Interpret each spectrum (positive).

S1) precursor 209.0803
84.959 (17), 149.023 (28, C8H5O3+), 149.059 (21, C9H9O2+), 151.039 (100, C8H7O3+), 167.070 (68, C9H11O3+), 167.976 (14), 185.987 (16), 191.070 (28, C11H11O3+), 192.077 (18, C11H12O3+•), 209.079 (35, precursor)
Call: Precursor ion composition C11H13O4+; no structure assigned. It comes off at 0.8 min.

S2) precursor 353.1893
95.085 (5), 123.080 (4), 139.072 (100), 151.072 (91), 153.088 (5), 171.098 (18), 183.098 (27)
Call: No annotation. It comes off at 0.7 min.

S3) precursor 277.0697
139.072 (11), 163.148 (15), 177.090 (12, C11H13O2+), 203.070 (47, C12H11O3+), 205.085 (19, C12H13O3+), 217.085 (20), 231.065 (100, C13H11O4+), 233.080 (47, C13H13O4+), 259.059 (94, C14H11O5+), 277.069 (23, precursor)
Call: C14H13O6+; most likely C14H12O6 as [M+H]+. No structure assigned. It comes off at 0.8 min.

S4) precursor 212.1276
57.070 (29, C4H9+), 70.065 (5, C4H8N+), 85.065 (4, C5H9O+), 128.034 (4, C5H6NO3+), 151.072 (6), 170.081 (12, C8H12NO3+), 194.081 (7), 194.117 (46, C11H16NO2+), 195.122 (3), 212.127 (100, precursor)
Call: C11H18NO3+; most likely C11H17NO3 as [M+H]+. No structure assigned. It comes off at 0.7 min.

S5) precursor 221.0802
58.065 (15), 69.033 (13, C4H5O+), 111.044 (16, C6H7O2+), 119.049 (14, C8H7O+), 147.080 (15, C10H11O+), 175.074 (54, C11H11O2+), 178.122 (16), 193.085 (17, C11H13O3+), 203.069 (28, C12H11O3+), 221.080 (100, precursor)
Call: Ion formula C12H13O4+; adduct and structure open. It comes off at 0.4 min.

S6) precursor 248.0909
156.080 (33, C11H10N+), 158.059 (11, C10H8NO+), 168.080 (30, C12H10N+), 184.075 (35, C12H10NO+), 186.091 (9, C12H12NO+), 202.086 (39, C12H12NO2+), 212.070 (16, C13H10NO2+), 224.927 (10), 230.080 (90, C13H12NO3+), 248.090 (100, precursor)
Call: Formula only (level 4): C13H13NO4, [M+H]+. It comes off at 0.7 min.

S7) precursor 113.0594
67.054 (35, C5H7+), 68.049 (9), 69.033 (51, C4H5O+), 70.029 (8), 71.049 (13, C4H7O+), 72.081 (9), 72.937 (10), 95.049 (22, C6H7O+), 96.080 (9), 113.059 (100, precursor)
Call: Ion formula C6H9O2+; adduct and structure open. It comes off at 0.9 min.
Structure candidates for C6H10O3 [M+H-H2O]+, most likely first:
(Hydroxyethyl)methacrylate, C=C(C)C(=O)OCCO (14%)
not listed (86%)

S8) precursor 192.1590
59.049 (4, C3H7O+), 98.096 (19, C6H12N+), 114.091 (2, C6H12NO+), 116.107 (9, C6H14NO+), 134.117 (2), 138.127 (1, C9H16N+), 156.138 (17, C9H18NO+), 174.148 (69, C9H20NO2+), 175.152 (4), 192.159 (100, precursor)
Call: C9H21NO3, seen as [M+H]+. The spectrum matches Triisopropanolamine, CC(O)CN(CC(C)O)CC(C)O (MSI level 2). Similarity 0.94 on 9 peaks. It comes off at 0.3 min.

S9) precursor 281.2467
57.070 (41, C4H9+), 69.070 (99, C5H9+), 81.070 (65, C6H9+), 83.085 (100, C6H11+), 95.085 (71, C7H11+), 97.101 (100, C7H13+), 109.101 (47, C8H13+), 111.116 (50, C8H15+), 245.226 (65, C18H29+), 263.236 (45, C18H31O+)
Call: Ion formula C18H33O2+; adduct and structure open. Likely class: Fatty Acyls. It comes off at 0.2 min.

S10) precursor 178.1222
58.065 (16, C3H8N+), 91.054 (9, C7H7+), 95.049 (4, C6H7O+), 105.070 (6, C8H9+), 119.049 (42, C8H7O+), 133.064 (11, C9H9O+), 135.044 (4), 150.091 (6, C9H12NO+), 161.059 (18), 178.122 (100, precursor)
Call: Ion formula C11H16NO+; adduct and structure open. It comes off at 0.5 min.
Structure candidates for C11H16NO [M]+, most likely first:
(2-formylphenyl)methyl-trimethylazanium, C[N+](C)(C)Cc1ccccc1C=O (25%)
trimethyl(phenacyl)azanium, C[N+](C)(C)CC(=O)c1ccccc1 (4%)
(3-formylphenyl)methyl-trimethylazanium, C[N+](C)(C)Cc1cccc(C=O)c1 (3%)
not listed (68%)

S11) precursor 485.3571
84.081 (9, C5H10N+), 102.091 (100, C5H12NO+), 123.116 (8, C9H15+), 128.107 (7, C7H14NO+), 184.169 (77, C11H22NO+), 185.173 (5), 202.107 (7, C9H16NO4+), 302.195 (14, C15H28NO5+), 385.268 (10, C20H37N2O5+), 485.357 (97, precursor)
Call: C26H49N2O6+; most likely C26H48N2O6 as [M+H]+. No structure assigned. Likely class: Piperidines. It comes off at 0.3 min.
Structure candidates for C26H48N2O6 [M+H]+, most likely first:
CC1(C)CC(OC(=O)CCC(=O)OC2CC(C)(C)N(CCO)C(C)(C)C2)CC(C)(C)N1CCO (49%)
CCON1C(C)(C)CC(OC(=O)CCC(=O)OC2CC(C)(C)N(OCC)C(C)(C)C2)CC1(C)C (5%)
not listed (46%)

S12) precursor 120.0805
65.039 (3, C5H5+), 79.054 (2, C6H7+), 91.054 (4, C7H7+), 92.049 (17, C6H6N+), 93.070 (11, C7H9+), 95.049 (1), 103.054 (20, C8H7+), 104.057 (1), 118.065 (1), 120.080 (100, precursor)
Call: Ion formula C8H10N+; adduct and structure open. It comes off at 0.5 min.

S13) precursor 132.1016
72.081 (35, C4H10N+), 86.096 (100, C5H12N+), 88.004 (18), 88.023 (18), 89.002 (7), 91.054 (8), 97.009 (15), 97.028 (8), 103.054 (8), 105.070 (21)
Call: C6H14NO2+; most likely C6H13NO2 as [M+H]+. No structure assigned. Likely class: Carboxylic acids and derivatives. It comes off at 0.5 min.
Structure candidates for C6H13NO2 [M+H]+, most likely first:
Leucine, CC(C)CC(N)C(=O)O (47%)
Isoleucine, CCC(C)C(N)C(=O)O (8%)
Norleucine, CCCCC(N)C(=O)O (3%)
not listed (42%)

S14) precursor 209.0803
85.028 (10, C4H5O2+), 98.060 (16), 125.059 (9, C7H9O2+), 144.065 (44), 149.023 (25, C8H5O3+), 149.059 (21, C9H9O2+), 151.039 (100, C8H7O3+), 167.070 (62, C9H11O3+), 191.070 (25, C11H11O3+), 209.080 (32, precursor)
Call: C11H13O4+; most likely C11H12O4 as [M+H]+. No structure assigned. It comes off at 0.4 min.

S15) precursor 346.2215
81.070 (10, C6H9+), 84.081 (8, C5H10N+), 102.091 (100, C5H12NO+), 109.101 (9, C8H13+), 123.116 (22, C9H15+), 145.049 (8, C6H9O4+), 189.075 (9, C8H13O5+), 206.102 (12, C8H16NO5+), 246.133 (53, C11H20NO5+), 346.221 (88, precursor)
Call: C17H32NO6+; most likely C17H31NO6 as [M+H]+. No structure assigned. It comes off at 0.7 min.
Structure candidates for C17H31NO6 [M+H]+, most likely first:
CC1(C)CC(O)CC(C)(C)N1CCOC(=O)CCC(=O)OCCO (in silico) (16%)
COC(=O)CC(OCCN1C(C)(C)CC(O)CC1(C)C)C(=O)OC (3%)
not listed (81%)

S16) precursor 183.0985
72.937 (6), 84.055 (4, C3H6N3+), 113.963 (31), 131.974 (15), 141.958 (8), 150.055 (6), 151.072 (100), 153.088 (7), 159.969 (10), 183.100 (7, precursor)
Call: Ion formula C6H11N6O+; adduct and structure open. Possibly formed in the source. It comes off at 0.5 min.

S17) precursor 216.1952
76.075 (23, C3H10NO+), 85.064 (3, C5H9O+), 116.107 (40, C6H14NO+), 118.086 (2), 123.116 (2, C9H15+), 139.072 (6), 140.077 (2), 151.072 (3), 152.077 (1), 216.195 (100, precursor)
Call: C12H26NO2+; most likely C12H25NO2 as [M+H]+. No structure assigned. It comes off at 0.3 min.
Structure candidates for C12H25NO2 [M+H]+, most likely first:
1-(2-hydroxypropyl)-2,2,6,6-tetramethylpiperidin-4-ol, CC(O)CN1C(C)(C)CC(O)CC1(C)C (30%)
1-(3-hydroxypropyl)-2,2,6,6-tetramethylpiperidin-4-ol, CC1(C)CC(O)CC(C)(C)N1CCCO (in silico) (8%)
1-(2-methoxyethyl)-2,2,6,6-tetramethylpiperidin-4-ol, COCCN1C(C)(C)CC(O)CC1(C)C (4%)
not listed (58%)

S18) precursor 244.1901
87.044 (19, C4H7O2+), 100.075 (6, C5H10NO+), 104.070 (19, C4H10NO2+), 123.116 (5, C9H15+), 127.050 (5), 144.101 (59, C7H14NO2+), 151.072 (7), 181.097 (9), 208.096 (6), 244.190 (100, precursor)
Call: C13H26NO3+; most likely C13H25NO3 as [M+H]+. No structure assigned. Likely class: Piperidines. It comes off at 0.5 min.
Structure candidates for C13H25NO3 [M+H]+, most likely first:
CC(=O)OCCN1C(C)(C)CC(O)CC1(C)C (in silico) (13%)
CC1(C)CC(O)CC(C)(C)N1CCCC(=O)O (6%)
not listed (81%)

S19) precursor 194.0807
81.070 (40, C6H9+), 109.065 (41, C7H9O+), 133.065 (13, C9H9O+), 136.039 (12, C7H6NO2+), 137.059 (100, C8H9O2+), 144.997 (15), 150.091 (16, C9H12NO+), 151.075 (17, C9H11O2+), 172.992 (31), 178.086 (54)
Call: Ion formula C10H12NO3+; adduct and structure open. It comes off at 0.5 min.

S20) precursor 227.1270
84.080 (13), 107.085 (9, C8H11+), 112.050 (11), 116.070 (9), 139.075 (9, C8H11O2+), 153.054 (14, C8H9O3+), 163.111 (11, C11H15O+), 167.070 (100, C9H11O3+), 209.116 (27, C12H17O3+), 227.127 (17, precursor)
Call: Ion C12H19O4+; neutral C12H18O4, RDBE 4; structure open. It comes off at 0.4 min.

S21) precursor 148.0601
84.044 (100, C4H6NO+), 84.081 (6), 85.028 (2, C4H5O2+), 85.047 (5), 88.039 (3), 102.055 (35, C4H8NO2+), 130.050 (38, C5H8NO3+), 130.086 (3), 131.053 (4), 148.060 (7, precursor)
Call: [M+H]+, C5H9NO4, NC(CCC(=O)O)C(=O)O, glutamic acid [level 2]. Belongs to Carboxylic acids and derivatives. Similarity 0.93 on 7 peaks. It comes off at 0.3 min.

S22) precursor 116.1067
56.050 (5, C3H6N+), 57.034 (11, C3H5O+), 57.070 (32, C4H9+), 69.070 (6, C5H9+), 70.065 (10, C4H8N+), 71.049 (5, C4H7O+), 84.044 (7), 98.060 (5), 98.096 (8, C6H12N+), 116.107 (100, precursor)
Call: Ion formula C6H14NO+; adduct and structure open. It comes off at 0.6 min.

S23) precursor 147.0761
84.044 (100, C4H6NO+), 84.080 (40), 85.047 (2), 101.071 (4, C4H9N2O+), 102.055 (22, C4H8NO2+), 130.049 (63, C5H8NO3+), 130.086 (18), 131.053 (2), 147.076 (3, precursor)
Call: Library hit: Glutamine; C5H10N2O3; [M+H]+; N=C(O)CCC(N)C(=O)O. Belongs to Organic acids and derivatives / Carboxylic acids and derivatives. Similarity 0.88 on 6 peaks. It comes off at 0.2 min.

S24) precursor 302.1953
102.091 (75, C5H12NO+), 123.116 (22, C9H15+), 145.049 (8, C6H9O4+), 156.101 (87, C8H14NO2+), 157.105 (15), 162.076 (14, C6H12NO4+), 202.107 (39, C9H16NO4+), 255.170 (6), 285.086 (12), 302.196 (100, precursor)
Call: C15H28NO5+; most likely C15H27NO5 as [M+H]+. No structure assigned. It comes off at 0.6 min.
Structure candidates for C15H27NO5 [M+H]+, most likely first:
CC1(C)CC(OC(=O)CCC(=O)O)CC(C)(C)N1CCO (30%)
CC1(C)CC(O)CC(C)(C)N1CCOC(=O)CCC(=O)O (25%)
CC1(C)CC(O)CC(C)(C)N1CCOC(=O)CCOC=O (4%)
not listed (41%)

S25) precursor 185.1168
67.054 (27, C5H7+), 81.070 (100, C6H9+), 84.959 (17), 93.070 (20, C7H9+), 102.091 (22), 121.101 (94), 123.116 (31, C9H15+), 149.096 (19, C10H13O+), 167.106 (57, C10H15O2+), 185.117 (76, precursor)
Call: C10H17O3+; most likely C10H16O3 as [M+H]+. No structure assigned. It comes off at 0.5 min.

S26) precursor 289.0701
90.976 (15), 139.072 (26), 151.072 (17), 215.070 (18, C13H11O3+), 227.069 (9, C14H11O3+), 237.908 (8), 243.064 (33, C14H11O4+), 245.080 (11, C14H13O4+), 271.059 (74, C15H11O5+), 289.070 (100, precursor)
Call: C15H13O6+; most likely C15H12O6 as [M+H]+. No structure assigned. It comes off at 0.8 min.
Structure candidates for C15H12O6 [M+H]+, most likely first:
Dehydroaltenusin, COc1cc(O)c2c(c1)C1=CC(=O)C(O)=CC1(C)OC2=O (30%)
COc1cc(O)c2c(c1)C1(C=C(O)C(=O)C=C1C)OC2=O (12%)
Alterlactone, COc1cc(O)c2c(c1)-c1cc(O)c(O)cc1COC2=O (7%)
COc1cc(O)c2c(c1)C(=O)C1=C(C(=O)OC(C)C1)C2=O (3%)
not listed (48%)

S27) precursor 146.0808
55.054 (9, C4H7+), 72.081 (65, C4H10N+), 91.054 (9), 100.075 (100, C5H10NO+), 100.112 (8), 118.065 (27), 122.019 (30), 124.015 (6), 128.049 (12), 139.072 (8)
Call: C6H12NO3+; most likely C6H11NO3 as [M+H]+. No structure assigned. Likely class: Carboxylic acids and derivatives. It comes off at 0.7 min.
Structure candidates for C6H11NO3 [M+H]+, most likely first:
2-formamido-3-methylbutanoic acid, CC(C)C(NC=O)C(=O)O (48%)
not listed (52%)

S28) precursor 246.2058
62.060 (9, C2H8NO+), 73.028 (9, C3H5O2+), 86.096 (9, C5H12N+), 102.091 (35, C5H12NO+), 106.086 (7, C4H12NO2+), 123.116 (5, C9H15+), 146.117 (14, C7H16NO2+), 202.963 (4), 222.974 (4), 246.206 (100, precursor)
Call: Ion formula C13H28NO3+; adduct and structure open. It comes off at 0.4 min.

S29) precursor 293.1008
123.055 (7), 201.090 (7, C13H13O2+), 211.075 (4, C14H11O2+), 213.090 (5, C14H13O2+), 229.085 (25, C14H13O3+), 231.101 (5, C14H15O3+), 239.069 (7, C15H11O3+), 257.080 (100, C15H13O4+), 258.083 (9), 275.091 (34, C15H15O5+)
Call: C15H16O6, seen as [M+H]+. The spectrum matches Altenuene, COc1cc(O)c2c(c1)C1=CC(O)C(O)CC1(C)OC2=O (MSI level 2). (Benzopyrans). It comes off at 0.4 min.

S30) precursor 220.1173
72.044 (8, C3H6NO+), 85.065 (8, C5H9O+), 90.055 (100, C3H8NO2+), 103.075 (9, C5H11O2+), 116.034 (15, C4H6NO3+), 124.075 (10, C7H10NO+), 175.075 (11), 184.096 (27, C9H14NO3+), 202.107 (37, C9H16NO4+), 220.118 (48, precursor)
Call: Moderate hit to pantothenic acid, CC(C)(CO)C(O)C(=O)NCCC(=O)O; C9H17NO5 as [M+H]+. The formula is firmer than the structure. Belongs to Organic oxygen compounds > Organooxygen compounds. It comes off at 0.6 min.

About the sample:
Sample origin: Alternaria
Instrument: Q Exactive
Sample: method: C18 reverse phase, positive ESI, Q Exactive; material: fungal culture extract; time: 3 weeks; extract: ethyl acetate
Study: Chemical and Genetic Fungal Diversity
